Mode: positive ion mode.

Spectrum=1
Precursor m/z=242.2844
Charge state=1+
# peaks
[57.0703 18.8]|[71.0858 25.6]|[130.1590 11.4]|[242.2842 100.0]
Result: Ion formula C16H36N+; adduct and structure open. Likely class: Organonitrogen compounds. Estimated probability 1.00. Observed at 541 s.
Assigned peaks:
242.2842 C16H36N+ (precursor)
130.1590 C8H20N+
71.0858 C5H11+
57.0703 C4H9+

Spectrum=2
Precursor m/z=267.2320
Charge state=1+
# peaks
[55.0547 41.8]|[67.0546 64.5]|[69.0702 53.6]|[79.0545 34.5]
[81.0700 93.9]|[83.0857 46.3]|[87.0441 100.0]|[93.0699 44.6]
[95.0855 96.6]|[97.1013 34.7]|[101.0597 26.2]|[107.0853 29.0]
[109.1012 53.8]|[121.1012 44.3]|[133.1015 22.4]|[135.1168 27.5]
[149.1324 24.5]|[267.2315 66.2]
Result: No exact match. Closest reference: FA 18:1 ([M+H-H2O]+ 265.2526), shifted by +1.9793 (+O -CH2). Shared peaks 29, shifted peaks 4. That gives C17H31O2+. The formula is firmer than the structure. Observed at 648 s.
Assigned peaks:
267.2315 C17H31O2+ (precursor)
149.1324 C11H17+
135.1168 C10H15+
121.1012 C9H13+
109.1012 C8H13+
107.0853 C8H11+
101.0597 C5H9O2+
97.1013 C7H13+
95.0855 C7H11+
93.0699 C7H9+
87.0441 C4H7O2+
83.0857 C6H11+
81.0700 C6H9+
79.0545 C6H7+
69.0702 C5H9+
67.0546 C5H7+
55.0547 C4H7+

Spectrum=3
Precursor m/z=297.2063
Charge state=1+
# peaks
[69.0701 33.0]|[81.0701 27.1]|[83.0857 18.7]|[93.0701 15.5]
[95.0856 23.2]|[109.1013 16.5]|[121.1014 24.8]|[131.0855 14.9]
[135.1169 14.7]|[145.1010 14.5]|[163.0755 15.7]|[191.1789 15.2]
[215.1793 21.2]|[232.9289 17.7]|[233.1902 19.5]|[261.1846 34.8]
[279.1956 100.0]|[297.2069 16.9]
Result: Ion formula C17H29O4+; adduct and structure open. Estimated probability 0.95. Observed at 622 s.
Assigned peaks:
297.2069 C17H29O4+ (precursor)
279.1956 C17H27O3+
261.1846 C17H25O2+
233.1902 C16H25O+
215.1793 C16H23+
191.1789 C14H23+
163.0755 C10H11O2+
145.1010 C11H13+
135.1169 C10H15+
131.0855 C10H11+
121.1014 C9H13+
109.1013 C8H13+
95.0856 C7H11+
93.0701 C7H9+
83.0857 C6H11+
81.0701 C6H9+
69.0701 C5H9+

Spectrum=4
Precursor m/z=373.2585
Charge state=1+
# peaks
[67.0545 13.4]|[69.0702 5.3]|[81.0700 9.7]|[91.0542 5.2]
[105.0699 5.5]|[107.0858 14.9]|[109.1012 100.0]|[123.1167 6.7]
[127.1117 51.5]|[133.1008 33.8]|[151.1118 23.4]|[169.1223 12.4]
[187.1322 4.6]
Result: Ion formula C20H37O6+; adduct and structure open. Estimated probability 1.00. Observed at 519 s.
Assigned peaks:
187.1322 C10H19O3+
169.1223 C10H17O2+
151.1118 C10H15O+
133.1008 C10H13+
127.1117 C8H15O+
123.1167 C9H15+
109.1012 C8H13+
107.0858 C8H11+
105.0699 C8H9+
91.0542 C7H7+
81.0700 C6H9+
69.0702 C5H9+
67.0545 C5H7+
Chance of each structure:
9% verbalactone, CCCCCC1CC(O)CC(=O)OC(CCCCC)CC(O)CC(=O)O1 as [M+H]+
4% 4-Hydroxy-10-methyl-2-oxecanone, CC1CCCCCC(O)CC(=O)O1 as [2M+H]+
4% 4-hydroxy-6-(3-methylbutyl)oxan-2-one, CC(C)CCC1CC(O)CC(=O)O1 as [2M+H]+
3% 4-hydroxy-6-pentyloxan-2-one, CCCCCC1CC(O)CC(=O)O1 as [2M+H]+
80% not listed

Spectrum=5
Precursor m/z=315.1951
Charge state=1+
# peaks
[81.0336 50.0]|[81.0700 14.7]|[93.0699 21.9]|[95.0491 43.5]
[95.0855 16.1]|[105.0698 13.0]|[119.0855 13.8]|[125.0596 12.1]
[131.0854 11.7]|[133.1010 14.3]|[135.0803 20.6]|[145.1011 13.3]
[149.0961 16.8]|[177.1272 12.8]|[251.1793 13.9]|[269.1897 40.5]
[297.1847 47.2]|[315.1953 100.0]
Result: Ion formula C20H27O3+; adduct and structure open. Estimated probability 1.00. Observed at 589 s.
Assigned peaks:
315.1953 C20H27O3+ (precursor)
297.1847 C20H25O2+
269.1897 C19H25O+
251.1793 C19H23+
177.1272 C12H17O+
149.0961 C10H13O+
145.1011 C11H13+
135.0803 C9H11O+
133.1010 C10H13+
131.0854 C10H11+
125.0596 C7H9O2+
119.0855 C9H11+
105.0698 C8H9+
95.0855 C7H11+
95.0491 C6H7O+
93.0699 C7H9+
81.0700 C6H9+
81.0336 C5H5O+

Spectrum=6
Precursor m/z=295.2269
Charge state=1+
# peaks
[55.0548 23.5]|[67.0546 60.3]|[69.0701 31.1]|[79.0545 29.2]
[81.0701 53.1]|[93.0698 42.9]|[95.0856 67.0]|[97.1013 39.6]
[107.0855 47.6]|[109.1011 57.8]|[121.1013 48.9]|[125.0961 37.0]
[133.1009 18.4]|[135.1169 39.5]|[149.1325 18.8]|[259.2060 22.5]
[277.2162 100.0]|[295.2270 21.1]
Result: Ion formula C18H31O3+; adduct and structure open. Estimated probability 1.00. Observed at 512 s.
Assigned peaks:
295.2270 C18H31O3+ (precursor)
277.2162 C18H29O2+
259.2060 C18H27O+
149.1325 C11H17+
135.1169 C10H15+
133.1009 C10H13+
125.0961 C8H13O+
121.1013 C9H13+
109.1011 C8H13+
107.0855 C8H11+
97.1013 C7H13+
95.0856 C7H11+
93.0698 C7H9+
81.0701 C6H9+
79.0545 C6H7+
69.0701 C5H9+
67.0546 C5H7+
55.0548 C4H7+

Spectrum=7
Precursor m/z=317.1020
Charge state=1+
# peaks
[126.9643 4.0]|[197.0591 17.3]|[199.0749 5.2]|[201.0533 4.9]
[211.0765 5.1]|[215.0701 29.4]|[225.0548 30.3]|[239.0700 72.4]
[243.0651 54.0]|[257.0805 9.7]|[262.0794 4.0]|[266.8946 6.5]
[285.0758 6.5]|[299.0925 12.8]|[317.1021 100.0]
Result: Ion C17H17O6+, likely [M+H]+ of C17H16O6; structure open. Estimated probability 0.78. Observed at 519 s.
Assigned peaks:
317.1021 C17H17O6+ (precursor)
285.0758 C16H13O5+
257.0805 C15H13O4+
243.0651 C14H11O4+
239.0700 C15H11O3+
225.0548 C14H9O3+
215.0701 C13H11O3+
199.0749 C13H11O2+
197.0591 C13H9O2+
Chance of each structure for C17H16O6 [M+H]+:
37% COC(=O)CC1CC2=C(C(=O)c3cccc(O)c3C2=O)C(C)O1
28% COC(=O)CC1CC2=C(C(=O)c3c(O)cccc3C2=O)C(C)O1
8% COC(=O)CC1Cc2cc3c(c(O)c2C(C)O1)C(=O)C=CC3=O
27% not listed

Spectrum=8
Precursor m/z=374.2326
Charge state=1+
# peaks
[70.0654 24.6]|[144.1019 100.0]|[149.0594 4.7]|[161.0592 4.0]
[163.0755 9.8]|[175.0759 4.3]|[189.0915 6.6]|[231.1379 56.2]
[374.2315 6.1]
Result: Ion formula C22H32NO4+; adduct and structure open. Estimated probability 0.95. Observed at 547 s.
Assigned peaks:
374.2315 C22H32NO4+ (precursor)
231.1379 C15H19O2+
189.0915 C12H13O2+
175.0759 C11H11O2+
163.0755 C10H11O2+
161.0592 C10H9O2+
149.0594 C9H9O2+
144.1019 C7H14NO2+
70.0654 C4H8N+

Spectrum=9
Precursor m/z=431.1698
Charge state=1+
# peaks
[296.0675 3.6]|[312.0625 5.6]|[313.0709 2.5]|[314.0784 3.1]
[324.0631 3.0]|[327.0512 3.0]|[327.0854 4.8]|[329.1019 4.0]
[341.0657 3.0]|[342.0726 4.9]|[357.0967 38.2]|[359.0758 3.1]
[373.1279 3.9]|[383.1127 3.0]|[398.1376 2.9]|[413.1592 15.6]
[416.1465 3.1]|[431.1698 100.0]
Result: Ion formula C23H27O8+; adduct and structure open. Likely class: Flavonoids. Estimated probability 0.99. Observed at 549 s.
Assigned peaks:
431.1698 C23H27O8+ (precursor)
413.1592 C23H25O7+
383.1127 C21H19O7+
373.1279 C20H21O7+
359.0758 C18H15O8+
357.0967 C19H17O7+
342.0726 C18H14O7+•
329.1019 C18H17O6+
327.0854 C18H15O6+
313.0709 C17H13O6+
312.0625 C17H12O6+•

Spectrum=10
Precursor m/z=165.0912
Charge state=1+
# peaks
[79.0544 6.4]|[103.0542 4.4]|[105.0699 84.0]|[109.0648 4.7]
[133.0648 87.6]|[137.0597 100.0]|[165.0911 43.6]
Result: [M+H]+ of Isoeugenol (C10H12O2); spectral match. CC=Cc1ccc(O)c(OC)c1. Observed at 658 s.
Assigned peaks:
165.0911 C10H13O2+ (precursor)
137.0597 C8H9O2+
133.0648 C9H9O+
109.0648 C7H9O+
105.0699 C8H9+

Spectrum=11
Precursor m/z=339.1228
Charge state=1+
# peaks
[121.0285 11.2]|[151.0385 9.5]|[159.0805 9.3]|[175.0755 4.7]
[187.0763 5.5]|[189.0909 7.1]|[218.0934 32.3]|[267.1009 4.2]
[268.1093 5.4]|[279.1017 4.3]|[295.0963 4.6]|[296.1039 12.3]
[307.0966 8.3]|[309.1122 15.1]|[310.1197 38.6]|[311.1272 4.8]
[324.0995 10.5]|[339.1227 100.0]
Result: Ion formula C20H19O5+; adduct and structure open. Estimated probability 0.98. Observed at 555 s.
Assigned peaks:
339.1227 C20H19O5+ (precursor)
324.0995 C19H16O5+•
311.1272 C19H19O4+
310.1197 C19H18O4+•
309.1122 C19H17O4+
307.0966 C19H15O4+
296.1039 C18H16O4+•
295.0963 C18H15O4+
279.1017 C18H15O3+
268.1093 C17H16O3+•
267.1009 C17H15O3+
218.0934 C13H14O3+•
189.0909 C12H13O2+
187.0763 C12H11O2+
175.0755 C11H11O2+
159.0805 C11H11O+
151.0385 C8H7O3+
121.0285 C7H5O2+

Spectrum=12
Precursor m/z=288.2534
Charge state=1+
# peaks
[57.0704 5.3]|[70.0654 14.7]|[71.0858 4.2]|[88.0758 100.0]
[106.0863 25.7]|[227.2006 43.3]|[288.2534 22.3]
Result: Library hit: Lauryl diethanolamide; C16H33NO3; [M+H]+; CCCCCCCCCCCC(=O)N(CCO)CCO. Branching and double-bond position are not determined by this spectrum. Belongs to Lipids and lipid-like molecules / Fatty Acyls. Observed at 521 s.
Assigned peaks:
288.2534 C16H34NO3+ (precursor)
227.2006 C14H27O2+
106.0863 C4H12NO2+
88.0758 C4H10NO+
71.0858 C5H11+
70.0654 C4H8N+

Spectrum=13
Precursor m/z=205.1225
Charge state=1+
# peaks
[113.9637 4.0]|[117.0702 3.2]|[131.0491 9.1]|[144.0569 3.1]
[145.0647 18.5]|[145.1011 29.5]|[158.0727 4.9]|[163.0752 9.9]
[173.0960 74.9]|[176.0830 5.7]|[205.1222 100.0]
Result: Ion formula C13H17O2+; adduct and structure open. Estimated probability 1.00. Observed at 579 s.
Assigned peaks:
205.1222 C13H17O2+ (precursor)
173.0960 C12H13O+
163.0752 C10H11O2+
145.1011 C11H13+
145.0647 C10H9O+
131.0491 C9H7O+
117.0702 C9H9+

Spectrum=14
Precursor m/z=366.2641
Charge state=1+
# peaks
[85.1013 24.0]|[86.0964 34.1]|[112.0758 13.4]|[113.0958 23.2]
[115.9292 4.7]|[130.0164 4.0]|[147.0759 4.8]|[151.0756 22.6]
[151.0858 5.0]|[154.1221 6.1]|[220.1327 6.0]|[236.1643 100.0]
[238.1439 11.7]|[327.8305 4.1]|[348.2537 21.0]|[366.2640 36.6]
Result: Ion formula C21H36NO4+; adduct and structure open. Estimated probability 0.99. Observed at 522 s.
Assigned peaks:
366.2640 C21H36NO4+ (precursor)
348.2537 C21H34NO3+
238.1439 C13H20NO3+
236.1643 C14H22NO2+
220.1327 C13H18NO2+
154.1221 C9H16NO+
151.0756 C9H11O2+
113.0958 C7H13O+
112.0758 C6H10NO+
86.0964 C5H12N+
85.1013 C6H13+

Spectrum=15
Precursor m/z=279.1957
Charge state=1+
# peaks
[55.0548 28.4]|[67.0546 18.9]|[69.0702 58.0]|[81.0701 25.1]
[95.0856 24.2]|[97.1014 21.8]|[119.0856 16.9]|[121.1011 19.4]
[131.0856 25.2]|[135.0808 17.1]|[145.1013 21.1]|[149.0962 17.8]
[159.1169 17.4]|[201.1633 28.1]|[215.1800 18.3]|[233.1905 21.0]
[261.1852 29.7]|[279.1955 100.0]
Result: Best ion formula, uncertain: C17H27O3+. Estimated probability 0.87. Observed at 620 s.
Assigned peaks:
279.1955 C17H27O3+ (precursor)
261.1852 C17H25O2+
233.1905 C16H25O+
215.1800 C16H23+
201.1633 C15H21+
159.1169 C12H15+
149.0962 C10H13O+
145.1013 C11H13+
135.0808 C9H11O+
131.0856 C10H11+
121.1011 C9H13+
119.0856 C9H11+
97.1014 C7H13+
95.0856 C7H11+
81.0701 C6H9+
69.0702 C5H9+
67.0546 C5H7+
55.0548 C4H7+

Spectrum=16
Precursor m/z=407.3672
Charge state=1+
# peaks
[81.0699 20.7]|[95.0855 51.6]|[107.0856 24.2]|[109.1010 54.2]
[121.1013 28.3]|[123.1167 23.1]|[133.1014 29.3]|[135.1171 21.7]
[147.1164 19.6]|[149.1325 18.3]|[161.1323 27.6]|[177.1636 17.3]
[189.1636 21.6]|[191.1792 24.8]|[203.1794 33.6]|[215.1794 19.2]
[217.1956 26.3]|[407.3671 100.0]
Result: Ion formula C30H47+; adduct and structure open. Estimated probability 0.97. Observed at 510 s.
Assigned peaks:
407.3671 C30H47+ (precursor)
217.1956 C16H25+
215.1794 C16H23+
203.1794 C15H23+
191.1792 C14H23+
189.1636 C14H21+
177.1636 C13H21+
161.1323 C12H17+
149.1325 C11H17+
147.1164 C11H15+
135.1171 C10H15+
133.1014 C10H13+
123.1167 C9H15+
121.1013 C9H13+
109.1010 C8H13+
107.0856 C8H11+
95.0855 C7H11+
81.0699 C6H9+

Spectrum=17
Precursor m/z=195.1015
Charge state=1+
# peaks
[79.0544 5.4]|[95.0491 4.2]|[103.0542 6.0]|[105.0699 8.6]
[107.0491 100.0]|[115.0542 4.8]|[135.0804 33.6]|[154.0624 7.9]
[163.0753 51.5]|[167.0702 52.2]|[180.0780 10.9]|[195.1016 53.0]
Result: Ion formula C11H15O3+; adduct and structure open. Estimated probability 1.00. Observed at 651 s.
Assigned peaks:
195.1016 C11H15O3+ (precursor)
180.0780 C10H12O3+•
167.0702 C9H11O3+
163.0753 C10H11O2+
135.0804 C9H11O+
115.0542 C9H7+
107.0491 C7H7O+
105.0699 C8H9+
103.0542 C8H7+
95.0491 C6H7O+
79.0544 C6H7+

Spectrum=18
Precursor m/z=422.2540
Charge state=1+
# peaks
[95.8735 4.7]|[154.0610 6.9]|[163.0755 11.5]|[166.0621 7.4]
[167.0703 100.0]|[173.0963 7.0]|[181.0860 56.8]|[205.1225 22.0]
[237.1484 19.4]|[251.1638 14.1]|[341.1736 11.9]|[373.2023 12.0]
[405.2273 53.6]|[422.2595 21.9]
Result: Ion C23H36NO6+, likely [M+NH4]+ of C23H32O6; structure open. Estimated probability 0.99. Observed at 676 s.
Assigned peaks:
405.2273 C23H33O6+
341.1736 C21H25O4+
251.1638 C15H23O3+
237.1484 C14H21O3+
205.1225 C13H17O2+
181.0860 C10H13O3+
173.0963 C12H13O+
167.0703 C9H11O3+
163.0755 C10H11O2+
Chance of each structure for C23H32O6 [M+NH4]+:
13% COc1cc(CC(C)C(C)Cc2cc(OC)c(OC)c(OC)c2)cc(O)c1OC (in silico)
4% COc1cc(CC(C)C(C)Cc2cc(OC)c(OC)c(OC)c2)cc(OC)c1O (in silico)
83% not listed

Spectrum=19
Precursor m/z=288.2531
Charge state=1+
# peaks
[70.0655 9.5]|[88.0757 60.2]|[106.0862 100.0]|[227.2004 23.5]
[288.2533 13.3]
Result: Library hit: Lauryl diethanolamide; C16H33NO3; [M+H]+; CCCCCCCCCCCC(=O)N(CCO)CCO. The spectrum does not place double bonds or branches. Belongs to Lipids and lipid-like molecules > Fatty Acyls. Observed at 566 s.
Assigned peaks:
288.2533 C16H34NO3+ (precursor)
227.2004 C14H27O2+
106.0862 C4H12NO2+
88.0757 C4H10NO+
70.0655 C4H8N+

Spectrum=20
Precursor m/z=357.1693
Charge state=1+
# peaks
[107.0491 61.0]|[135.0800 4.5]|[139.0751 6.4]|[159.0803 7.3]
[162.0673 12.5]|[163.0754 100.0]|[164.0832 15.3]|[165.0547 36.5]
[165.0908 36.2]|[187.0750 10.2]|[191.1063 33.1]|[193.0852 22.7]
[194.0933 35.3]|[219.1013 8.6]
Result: Ion formula C21H25O5+; adduct and structure open. Likely class: Organooxygen compounds. Estimated probability 1.00. Observed at 653 s.
Assigned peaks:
219.1013 C13H15O3+
194.0933 C11H14O3+•
193.0852 C11H13O3+
191.1063 C12H15O2+
187.0750 C12H11O2+
165.0908 C10H13O2+
165.0547 C9H9O3+
164.0832 C10H12O2+•
163.0754 C10H11O2+
162.0673 C10H10O2+•
159.0803 C11H11O+
139.0751 C8H11O2+
135.0800 C9H11O+
107.0491 C7H7O+

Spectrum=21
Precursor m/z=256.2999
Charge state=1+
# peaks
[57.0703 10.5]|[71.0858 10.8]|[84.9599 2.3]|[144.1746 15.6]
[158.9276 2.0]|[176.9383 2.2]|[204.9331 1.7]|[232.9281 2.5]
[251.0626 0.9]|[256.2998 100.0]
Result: Ion formula C17H38N+; adduct and structure open. Likely class: Organonitrogen compounds. Estimated probability 1.00. Observed at 559 s.
Assigned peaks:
256.2998 C17H38N+ (precursor)
144.1746 C9H22N+
71.0858 C5H11+
57.0703 C4H9+

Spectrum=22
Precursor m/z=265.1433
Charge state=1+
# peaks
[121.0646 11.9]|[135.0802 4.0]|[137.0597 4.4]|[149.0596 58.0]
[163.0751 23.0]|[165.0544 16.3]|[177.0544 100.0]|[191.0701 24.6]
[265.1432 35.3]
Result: Ion formula C15H21O4+; adduct and structure open. Estimated probability 1.00. Observed at 585 s.
Assigned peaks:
265.1432 C15H21O4+ (precursor)
191.0701 C11H11O3+
177.0544 C10H9O3+
165.0544 C9H9O3+
163.0751 C10H11O2+
149.0596 C9H9O2+
137.0597 C8H9O2+
135.0802 C9H11O+
121.0646 C8H9O+

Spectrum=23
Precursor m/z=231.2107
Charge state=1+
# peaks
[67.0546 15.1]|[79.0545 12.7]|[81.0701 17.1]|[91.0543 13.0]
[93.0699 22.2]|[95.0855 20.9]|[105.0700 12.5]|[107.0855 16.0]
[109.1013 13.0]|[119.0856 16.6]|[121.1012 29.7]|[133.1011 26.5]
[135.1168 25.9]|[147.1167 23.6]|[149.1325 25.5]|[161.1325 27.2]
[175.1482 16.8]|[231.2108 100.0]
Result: Ion formula C17H27+; adduct and structure open. Estimated probability 1.00. Observed at 649 s.
Assigned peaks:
231.2108 C17H27+ (precursor)
175.1482 C13H19+
161.1325 C12H17+
149.1325 C11H17+
147.1167 C11H15+
135.1168 C10H15+
133.1011 C10H13+
121.1012 C9H13+
119.0856 C9H11+
109.1013 C8H13+
107.0855 C8H11+
105.0700 C8H9+
95.0855 C7H11+
93.0699 C7H9+
91.0543 C7H7+
81.0701 C6H9+
79.0545 C6H7+
67.0546 C5H7+

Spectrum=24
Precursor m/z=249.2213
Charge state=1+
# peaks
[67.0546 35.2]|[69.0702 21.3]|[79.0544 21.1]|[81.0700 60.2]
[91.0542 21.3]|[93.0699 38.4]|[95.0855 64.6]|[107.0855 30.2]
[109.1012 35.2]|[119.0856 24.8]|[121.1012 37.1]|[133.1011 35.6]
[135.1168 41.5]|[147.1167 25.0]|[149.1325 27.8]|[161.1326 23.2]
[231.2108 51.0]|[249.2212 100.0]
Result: Ion formula C17H29O+; adduct and structure open. Estimated probability 1.00. Observed at 650 s.
Assigned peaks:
249.2212 C17H29O+ (precursor)
231.2108 C17H27+
161.1326 C12H17+
149.1325 C11H17+
147.1167 C11H15+
135.1168 C10H15+
133.1011 C10H13+
121.1012 C9H13+
119.0856 C9H11+
109.1012 C8H13+
107.0855 C8H11+
95.0855 C7H11+
93.0699 C7H9+
91.0542 C7H7+
81.0700 C6H9+
79.0544 C6H7+
69.0702 C5H9+
67.0546 C5H7+

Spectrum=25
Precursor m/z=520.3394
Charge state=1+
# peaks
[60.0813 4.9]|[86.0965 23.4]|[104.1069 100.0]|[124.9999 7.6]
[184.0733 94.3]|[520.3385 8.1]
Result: Level 3: LPC 18:2 | C26H50NO7P | [M+H]+. Observed at 677 s.
Assigned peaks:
520.3385 C26H51NO7P+ (precursor)
184.0733 C5H15NO4P+
124.9999 C2H6O4P+
104.1069 C5H14NO+
86.0965 C5H12N+
60.0813 C3H10N+

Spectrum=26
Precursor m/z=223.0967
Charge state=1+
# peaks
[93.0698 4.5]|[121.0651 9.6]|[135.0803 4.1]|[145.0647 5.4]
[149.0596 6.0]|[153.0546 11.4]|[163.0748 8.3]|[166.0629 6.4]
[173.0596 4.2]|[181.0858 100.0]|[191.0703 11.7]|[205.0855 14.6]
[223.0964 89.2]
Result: Ion formula C12H15O4+; adduct and structure open. Estimated probability 1.00. Observed at 552 s.
Assigned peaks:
223.0964 C12H15O4+ (precursor)
205.0855 C12H13O3+
191.0703 C11H11O3+
181.0858 C10H13O3+
173.0596 C11H9O2+
163.0748 C10H11O2+
153.0546 C8H9O3+
149.0596 C9H9O2+
145.0647 C10H9O+
135.0803 C9H11O+
121.0651 C8H9O+
93.0698 C7H9+

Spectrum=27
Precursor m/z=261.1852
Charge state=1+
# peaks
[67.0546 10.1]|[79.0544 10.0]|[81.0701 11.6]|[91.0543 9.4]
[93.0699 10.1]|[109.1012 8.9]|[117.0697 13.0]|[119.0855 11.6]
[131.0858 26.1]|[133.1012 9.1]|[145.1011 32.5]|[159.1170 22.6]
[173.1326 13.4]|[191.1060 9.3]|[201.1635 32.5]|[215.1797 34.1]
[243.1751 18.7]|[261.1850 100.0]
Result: Ion formula C17H25O2+; adduct and structure open. Estimated probability 0.99. Observed at 623 s.
Assigned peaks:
261.1850 C17H25O2+ (precursor)
243.1751 C17H23O+
215.1797 C16H23+
201.1635 C15H21+
191.1060 C12H15O2+
173.1326 C13H17+
159.1170 C12H15+
145.1011 C11H13+
133.1012 C10H13+
131.0858 C10H11+
119.0855 C9H11+
117.0697 C9H9+
109.1012 C8H13+
93.0699 C7H9+
91.0543 C7H7+
81.0701 C6H9+
79.0544 C6H7+
67.0546 C5H7+

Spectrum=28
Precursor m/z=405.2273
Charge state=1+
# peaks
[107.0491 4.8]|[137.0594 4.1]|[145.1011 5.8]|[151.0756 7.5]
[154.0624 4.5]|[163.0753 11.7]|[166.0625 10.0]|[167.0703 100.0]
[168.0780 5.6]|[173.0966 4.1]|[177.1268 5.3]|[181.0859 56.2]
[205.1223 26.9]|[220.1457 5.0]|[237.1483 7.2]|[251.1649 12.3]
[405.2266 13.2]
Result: Ion formula C23H33O6+; adduct and structure open. Estimated probability 0.99. Observed at 673 s.
Assigned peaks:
405.2266 C23H33O6+ (precursor)
251.1649 C15H23O3+
237.1483 C14H21O3+
205.1223 C13H17O2+
181.0859 C10H13O3+
177.1268 C12H17O+
173.0966 C12H13O+
167.0703 C9H11O3+
163.0753 C10H11O2+
151.0756 C9H11O2+
145.1011 C11H13+
137.0594 C8H9O2+
107.0491 C7H7O+

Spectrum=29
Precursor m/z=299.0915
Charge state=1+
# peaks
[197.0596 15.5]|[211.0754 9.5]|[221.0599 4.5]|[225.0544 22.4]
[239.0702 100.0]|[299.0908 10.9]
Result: Ion formula C17H15O5+; adduct and structure open. Estimated probability 1.00. Observed at 518 s.
Assigned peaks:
299.0908 C17H15O5+ (precursor)
239.0702 C15H11O3+
225.0544 C14H9O3+
221.0599 C15H9O2+
211.0754 C14H11O2+
197.0596 C13H9O2+

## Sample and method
Instrument: Q Exactive
Preparation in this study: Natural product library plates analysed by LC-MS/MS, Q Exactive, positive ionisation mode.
Sample: method: Q Exactive, positive mode; material: natural product library plate
Dataset: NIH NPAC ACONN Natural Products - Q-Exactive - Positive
